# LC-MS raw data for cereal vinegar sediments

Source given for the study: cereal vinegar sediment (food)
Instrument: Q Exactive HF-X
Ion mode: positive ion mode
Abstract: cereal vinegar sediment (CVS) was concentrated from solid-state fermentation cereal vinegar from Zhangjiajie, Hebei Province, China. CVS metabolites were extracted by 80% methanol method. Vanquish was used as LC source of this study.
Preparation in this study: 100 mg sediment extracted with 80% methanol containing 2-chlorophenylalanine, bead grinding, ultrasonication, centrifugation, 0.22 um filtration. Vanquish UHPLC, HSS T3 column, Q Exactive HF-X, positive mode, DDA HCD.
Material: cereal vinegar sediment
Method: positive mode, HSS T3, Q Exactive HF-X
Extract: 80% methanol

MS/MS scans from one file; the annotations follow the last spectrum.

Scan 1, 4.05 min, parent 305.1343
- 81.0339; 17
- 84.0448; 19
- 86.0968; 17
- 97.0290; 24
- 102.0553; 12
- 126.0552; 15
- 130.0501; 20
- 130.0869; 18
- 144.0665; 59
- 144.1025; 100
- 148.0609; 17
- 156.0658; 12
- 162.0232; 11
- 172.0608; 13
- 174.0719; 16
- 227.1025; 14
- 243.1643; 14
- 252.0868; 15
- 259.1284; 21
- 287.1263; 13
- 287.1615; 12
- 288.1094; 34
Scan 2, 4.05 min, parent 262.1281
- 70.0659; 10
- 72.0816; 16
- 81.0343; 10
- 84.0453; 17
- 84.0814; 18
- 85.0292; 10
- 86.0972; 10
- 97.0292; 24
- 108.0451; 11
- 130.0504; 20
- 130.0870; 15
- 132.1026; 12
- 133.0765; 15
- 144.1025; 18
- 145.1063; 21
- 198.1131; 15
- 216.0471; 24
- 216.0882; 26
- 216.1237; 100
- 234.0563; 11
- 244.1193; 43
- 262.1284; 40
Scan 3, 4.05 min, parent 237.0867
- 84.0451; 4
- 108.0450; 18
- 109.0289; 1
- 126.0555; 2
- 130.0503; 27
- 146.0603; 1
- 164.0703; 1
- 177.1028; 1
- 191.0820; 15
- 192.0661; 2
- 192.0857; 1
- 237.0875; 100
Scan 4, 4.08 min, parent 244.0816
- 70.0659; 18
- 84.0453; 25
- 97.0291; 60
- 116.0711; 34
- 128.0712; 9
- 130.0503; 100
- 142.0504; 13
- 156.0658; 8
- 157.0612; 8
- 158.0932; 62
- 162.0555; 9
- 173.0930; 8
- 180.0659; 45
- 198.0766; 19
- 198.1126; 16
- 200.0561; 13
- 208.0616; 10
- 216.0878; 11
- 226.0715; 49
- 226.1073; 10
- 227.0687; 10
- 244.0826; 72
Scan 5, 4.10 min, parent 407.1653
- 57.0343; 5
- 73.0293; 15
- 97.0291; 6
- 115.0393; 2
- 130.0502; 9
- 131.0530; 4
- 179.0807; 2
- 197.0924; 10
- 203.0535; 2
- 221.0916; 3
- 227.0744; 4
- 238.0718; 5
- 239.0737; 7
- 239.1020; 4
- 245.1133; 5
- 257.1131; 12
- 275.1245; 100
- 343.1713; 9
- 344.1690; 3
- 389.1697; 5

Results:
1 (305.1343): Composition C12H21N2O7+; not identified further. Another ion of the same compound would help confirm this.
Assigned peaks: 288.1094: C12H18NO7+ (loss of NH3); 252.0868: C12H14NO5+ (loss of 2 H2O + NH3); 172.0608: C7H10NO4+ (loss of C5H11NO3); 156.0658: C7H10NO3+ (loss of C5H11NO4); 148.0609: C5H10NO4+ (loss of C7H11NO3); 144.1025: C7H14NO2+ (loss of C5H7NO5); 144.0665: C6H10NO3+ (loss of C6H11NO4); 130.0869: C6H12NO2+ (loss of C6H9NO5); 130.0501: C5H8NO3+ (loss of C7H13NO4); 126.0552: C6H8NO2+ (loss of C6H13NO5); 102.0553: C4H8NO2+; 97.0290: C5H5O2+; 86.0968: C5H12N+; 84.0448: C4H6NO+; 81.0339: C5H5O+
2 (262.1281): Composition C11H20NO6+; not identified further. (p = 1.00).
Assigned peaks: 262.1284: C11H20NO6+ precursor; 244.1193: C11H18NO5+ (loss of H2O); 216.1237: C10H18NO4+ (loss of CH2O2); 216.0882: C9H14NO5+ (loss of C2H6O); 198.1131: C10H16NO3+ (loss of CH2O2 + H2O); 144.1025: C7H14NO2+ (loss of C4H6O4); 132.1026: C6H14NO2+ (loss of C5H6O4); 130.0870: C6H12NO2+ (loss of C5H8O4); 130.0504: C5H8NO3+ (loss of C6H12O3); 108.0451: C6H6NO+ (loss of C5H14O5); 97.0292: C5H5O2+ (loss of C6H15NO4); 86.0972: C5H12N+ (loss of C6H8O6); 85.0292: C4H5O2+ (loss of C7H15NO4); 84.0814: C5H10N+ (loss of C6H10O6); 84.0453: C4H6NO+ (loss of C7H14O5); 81.0343: C5H5O+ (loss of C6H15NO5); 72.0816: C4H10N+ (loss of C7H10O6); 70.0659: C4H8N+ (loss of C7H12O6)
3 (237.0867): Ion C11H13N2O4+, likely [M+H]+ of C11H12N2O4; structure open. Likely class: Carboxylic acids and derivatives. (p = 0.76).
Assigned peaks: 237.0875: C11H13N2O4+ precursor; 192.0661: C10H10NO3+ (loss of CH3NO); 191.0820: C10H11N2O2+ (loss of CH2O2); 146.0603: C9H8NO+ (loss of C2H5NO3); 130.0503: C5H8NO3+ (loss of C6H5NO); 126.0555: C6H8NO2+ (loss of C5H5NO2); 109.0289: C6H5O2+ (loss of C5H8N2O2); 108.0450: C6H6NO+ (loss of C5H7NO3); 84.0451: C4H6NO+ (loss of C7H7NO3)
4 (244.0816): Ion C10H14NO6+, likely [M+H]+ of C10H13NO6; structure open. Likely class: Carboxylic acids and derivatives.
Assigned peaks: 244.0826: C10H14NO6+ precursor; 226.0715: C10H12NO5+ (loss of H2O); 216.0878: C9H14NO5+ (loss of CO); 208.0616: C10H10NO4+ (loss of 2 H2O); 200.0561: C8H10NO5+ (loss of C2H4O); 198.0766: C9H12NO4+ (loss of CH2O2); 180.0659: C9H10NO3+ (loss of CH2O2 + H2O); 162.0555: C9H8NO2+ (loss of CH6O4); 156.0658: C7H10NO3+ (loss of C3H4O3); 142.0504: C6H8NO3+ (loss of C4H6O3); 130.0503: C5H8NO3+ (loss of C5H6O3); 128.0712: C6H10NO2+ (loss of C4H4O4); 116.0711: C5H10NO2+ (loss of C5H4O4); 97.0291: C5H5O2+ (loss of C5H9NO4); 84.0453: C4H6NO+ (loss of C6H8O5); 70.0659: C4H8N+ (loss of C6H6O6)
5 (407.1653): Ion C16H27N2O10+, likely [M+H]+ of C16H26N2O10; structure open.
Assigned peaks: 275.1245: C11H19N2O6+ (loss of C5H8O4); 245.1133: C10H17N2O5+ (loss of C6H10O5); 197.0924: C9H13N2O3+; 130.0502: C5H8NO3+; 97.0291: C5H5O2+; 73.0293: C3H5O2+; 57.0343: C3H5O+
